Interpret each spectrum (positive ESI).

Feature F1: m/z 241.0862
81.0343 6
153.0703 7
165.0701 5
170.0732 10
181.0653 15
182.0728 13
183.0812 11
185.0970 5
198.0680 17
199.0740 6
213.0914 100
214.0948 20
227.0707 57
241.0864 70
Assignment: The ion is C15H13O3+. Retention 16.1 min.
Fragment ions: 241.0864 C15H13O3+ precursor; 227.0707 C14H11O3+ (loss of CH2); 213.0914 C14H13O2+ (loss of CO); 198.0680 C13H10O2+•; 185.0970 C13H13O+ (loss of C2O2); 183.0812 C13H11O+ (loss of C2H2O2); 182.0728 C13H10O+•; 181.0653 C13H9O+ (loss of C2H4O2); 165.0701 C13H9+ (loss of C2H4O3); 153.0703 C12H9+ (loss of C3H4O3); 81.0343 C5H5O+ (loss of C10H8O2)

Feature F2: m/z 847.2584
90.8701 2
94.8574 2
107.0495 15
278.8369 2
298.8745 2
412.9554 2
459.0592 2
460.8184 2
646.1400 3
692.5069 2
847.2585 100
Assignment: Unknown. Retention 16.0 min.

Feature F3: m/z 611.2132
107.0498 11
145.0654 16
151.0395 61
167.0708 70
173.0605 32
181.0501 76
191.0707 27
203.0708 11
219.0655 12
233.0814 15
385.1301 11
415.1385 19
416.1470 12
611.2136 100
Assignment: The ion is C32H35O12+. Likely class: Furanoid lignans. Retention 16.0 min.
Fragment ions: 611.2136 C32H35O12+ precursor; 385.1301 C21H21O7+; 233.0814 C13H13O4+; 219.0655 C12H11O4+; 203.0708 C12H11O3+; 191.0707 C11H11O3+; 181.0501 C9H9O4+; 173.0605 C11H9O2+; 167.0708 C9H11O3+; 151.0395 C8H7O3+; 145.0654 C10H9O+; 107.0498 C7H7O+

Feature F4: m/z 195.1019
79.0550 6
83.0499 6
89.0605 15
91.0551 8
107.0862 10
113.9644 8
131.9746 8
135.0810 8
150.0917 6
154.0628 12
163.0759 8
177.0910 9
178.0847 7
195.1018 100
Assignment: The ion is C11H15O3+. Retention 16.0 min.
Fragment ions: 195.1018 C11H15O3+ precursor; 177.0910 C11H13O2+ (loss of H2O); 163.0759 C10H11O2+ (loss of CH4O); 154.0628 C8H10O3+•; 135.0810 C9H11O+ (loss of C2H4O2); 107.0862 C8H11+ (loss of C3H4O3); 91.0551 C7H7+ (loss of C4H8O3); 83.0499 C5H7O+ (loss of C6H8O2); 79.0550 C6H7+ (loss of C5H8O3)

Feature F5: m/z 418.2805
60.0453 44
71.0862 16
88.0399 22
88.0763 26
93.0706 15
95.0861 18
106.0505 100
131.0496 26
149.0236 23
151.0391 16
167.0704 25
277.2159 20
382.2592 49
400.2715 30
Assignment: C21H40NO7+; most likely C21H39NO7 as [M+H]+. No structure assigned. Likely class: Carboxylic acids and derivatives. Retention 16.0 min.
Fragment ions: 400.2715 C21H38NO6+ (loss of H2O); 167.0704 C9H11O3+; 151.0391 C8H7O3+; 149.0236 C8H5O3+; 131.0496 C9H7O+; 106.0505 C3H8NO3+; 95.0861 C7H11+; 93.0706 C7H9+; 88.0763 C4H10NO+; 88.0399 C3H6NO2+; 71.0862 C5H11+; 60.0453 C2H6NO+

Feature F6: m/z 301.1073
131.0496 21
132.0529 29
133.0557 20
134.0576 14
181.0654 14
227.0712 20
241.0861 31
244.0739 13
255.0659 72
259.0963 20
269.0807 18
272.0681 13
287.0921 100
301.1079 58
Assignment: The ion is C17H17O5+. Retention 16.0 min.
Fragment ions: 301.1079 C17H17O5+ precursor; 287.0921 C16H15O5+ (loss of CH2); 255.0659 C15H11O4+ (loss of C2H6O); 244.0739 C14H12O4+•; 227.0712 C14H11O3+ (loss of C3H6O2); 181.0654 C13H9O+ (loss of C4H8O4); 131.0496 C9H7O+ (loss of C8H10O4)

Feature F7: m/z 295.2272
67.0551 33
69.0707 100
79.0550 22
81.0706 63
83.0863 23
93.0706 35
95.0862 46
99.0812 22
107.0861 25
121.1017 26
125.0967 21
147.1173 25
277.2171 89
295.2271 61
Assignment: The ion is C18H31O3+. Retention 16.0 min.
Fragment ions: 295.2271 C18H31O3+ precursor; 277.2171 C18H29O2+ (loss of H2O); 147.1173 C11H15+ (loss of C7H16O3); 125.0967 C8H13O+ (loss of C10H18O2); 121.1017 C9H13+ (loss of C9H18O3); 107.0861 C8H11+ (loss of C10H20O3); 99.0812 C6H11O+ (loss of C12H20O2); 95.0862 C7H11+; 93.0706 C7H9+; 83.0863 C6H11+; 81.0706 C6H9+; 79.0550 C6H7+; 69.0707 C5H9+; 67.0551 C5H7+

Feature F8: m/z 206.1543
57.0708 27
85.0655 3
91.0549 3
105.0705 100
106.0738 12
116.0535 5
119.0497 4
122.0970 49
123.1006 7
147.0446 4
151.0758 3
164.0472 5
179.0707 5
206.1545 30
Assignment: C13H20NO+; most likely C13H19NO as [M+H]+. No structure assigned. Likely class: Fatty Acyls. Retention 16.1 min.
Fragment ions: 206.1545 C13H20NO+ precursor; 122.0970 C8H12N+ (loss of C5H8O); 105.0705 C8H9+ (loss of C5H11NO); 57.0708 C4H9+ (loss of C9H11NO)
Possible structures for C13H19NO [M+H]+ (probability): N-(2-phenylethyl)pentanamide, CCCCC(=O)NCCc1ccccc1 19%; 3-methyl-n-(2-phenylethyl)butanamide, CC(C)CC(=O)NCCc1ccccc1 19%; 2-Methylbutyric acid 2-phenylethylamide, CCC(C)C(=O)NCCc1ccccc1 3%; none of these 59%

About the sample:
Source: Cyrtopodium glutiniferum
Instrument: Q Exactive Plus
Preparation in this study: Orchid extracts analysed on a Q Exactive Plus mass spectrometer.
Study design: Extracts of the orchid Cyrtopodium glutiniferum from the Brazilian Atlantic Forest were profiled by LC-MS for bioprospecting of potentially therapeutic compounds. Runs come from two sample groups, each with three samples injected in triplicate.
Study: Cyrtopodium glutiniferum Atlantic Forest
